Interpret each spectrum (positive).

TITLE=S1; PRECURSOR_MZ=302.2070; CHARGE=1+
70.0656/7 <C4H8N+>
72.0811/7 <C4H10N+>
75.0556/12 <C2H7N2O+>
84.0809/5 <C5H10N+>
86.0966/63 <C5H12N+>
132.1018/12 <C6H14NO2+>
143.1180/100 <C7H15N2O+>
171.1128/20 <C8H15N2O2+>
//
C14H28N3O4+; most likely C14H27N3O4 as [M+H]+. No structure assigned. RT 149 s.
Structure candidates for C14H27N3O4 [M+H]+, most likely first: Gly-Ile-Ile, CCC(C)C(NC(=O)C(NC(=O)CN)C(C)CC)C(=O)O (0.17); Gly-Leu-Ile, CCC(C)C(NC(=O)C(CC(C)C)NC(=O)CN)C(=O)O (0.05); Gly-Ile-Leu, CCC(C)C(NC(=O)CN)C(=O)NC(CC(C)C)C(=O)O (0.04); something else (0.74)

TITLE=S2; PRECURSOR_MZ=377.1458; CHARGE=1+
57.0340/6 <C3H5O+>
69.0338/11 <C4H5O+>
86.0965/4
99.0442/7 <C5H7O2+>
172.0867/7 <C10H10N3+>
216.0766/5 <C11H10N3O2+>
243.0876/96
244.0904/7
359.1347/6 <C17H19N4O5+ (loss of H2O)>
377.1456/100 <precursor>
//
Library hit: Riboflavin; C17H20N4O6; [M+H]+; Cc1cc2nc3c(=O)[nH]c(=O)nc-3n(CC(O)C(O)C(O)CO)c2cc1C. (Organoheterocyclic compounds / Pteridines and derivatives). RT 150 s.

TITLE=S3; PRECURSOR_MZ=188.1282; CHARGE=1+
69.0702/6 <C5H9+>
83.0856/8 <C6H11+>
95.0856/7 <C7H11+ (loss of C2H7NO3)>
96.0807/6 <C6H10N+ (loss of C3H8O3)>
110.0600/21 <C6H8NO+ (loss of C3H10O2)>
110.0965/53 <C7H12N+ (loss of C2H6O3)>
138.0914/100 <C8H12NO+ (loss of CH6O2)>
140.1070/12 <C8H14NO+ (loss of CH4O2)>
156.1020/41 <C8H14NO2+ (loss of CH4O)>
170.1176/58 <C9H16NO2+ (loss of H2O)>
//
C9H18NO3+; most likely C9H17NO3 as [M+H]+. No structure assigned. RT 150 s.

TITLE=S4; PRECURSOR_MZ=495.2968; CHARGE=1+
84.0809/12 <C5H10N+>
100.0758/14 <C5H10NO+>
112.1121/20 <C7H14N+>
155.1181/14 <C8H15N2O+>
225.0911/9 <C15H13O2+>
421.2136/10 <C25H29N2O4+ (loss of C3H10N2)>
452.2550/10 <C26H34N3O4+ (loss of C2H5N)>
466.2701/25 <C27H36N3O4+ (loss of CH3N)>
478.2703/9 <C28H36N3O4+ (loss of NH3)>
495.2968/100 <precursor>
//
C28H39N4O4+; most likely C28H38N4O4 as [M+H]+. No structure assigned. Likely class: Macrolactams. RT 148 s.
Structure candidates for C28H38N4O4 [M+H]+, most likely first: O=C1CC2NCCCNCCCCN(CCCN1)C(=O)CCc1ccc(O)c(c1)Oc1ccc2cc1 (in silico) (0.18); something else (0.82)

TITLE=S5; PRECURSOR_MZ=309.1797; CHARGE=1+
70.0654/15 <C4H8N+>
72.0811/6 <C4H10N+>
84.0440/5 <C4H6NO+>
84.0808/18 <C5H10N+>
86.0965/42 <C5H12N+>
109.0759/5 <C6H9N2+>
120.0809/5 <C8H10N+>
129.1021/20 <C6H13N2O+>
209.1283/26 <C11H17N2O2+>
309.1807/100 <precursor>
//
The ion is C16H25N2O4+. RT 149 s.

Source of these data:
Organism: Rattus norvegicus
Instrument: maXis
Preparation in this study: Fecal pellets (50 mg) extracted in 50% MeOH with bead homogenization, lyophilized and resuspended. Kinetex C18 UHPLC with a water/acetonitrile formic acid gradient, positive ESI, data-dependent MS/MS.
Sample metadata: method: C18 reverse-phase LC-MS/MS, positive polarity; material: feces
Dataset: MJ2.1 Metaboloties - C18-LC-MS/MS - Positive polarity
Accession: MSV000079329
